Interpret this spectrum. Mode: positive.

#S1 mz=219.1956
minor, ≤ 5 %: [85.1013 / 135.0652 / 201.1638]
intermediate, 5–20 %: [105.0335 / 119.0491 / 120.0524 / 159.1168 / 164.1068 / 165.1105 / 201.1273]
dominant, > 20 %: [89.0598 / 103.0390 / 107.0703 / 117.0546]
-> C12H27O3+; most likely C12H26O3 as [M+H]+. No structure assigned. Elutes at 9.5 min.
Assigned peaks: 107.0703 C4H11O3+; 85.1013 C6H13+

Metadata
Source given for the study: environmental samples
Instrument: Q Exactive
Preparation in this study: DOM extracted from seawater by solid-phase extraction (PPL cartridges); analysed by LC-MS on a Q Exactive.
Sample metadata: method: Q Exactive LC-MS; setting: coral reef; material: coral reef seawater dissolved organic matter; extract: solid-phase extraction (PPL)
Title: DOM - Curacao Coral Reef
MassIVE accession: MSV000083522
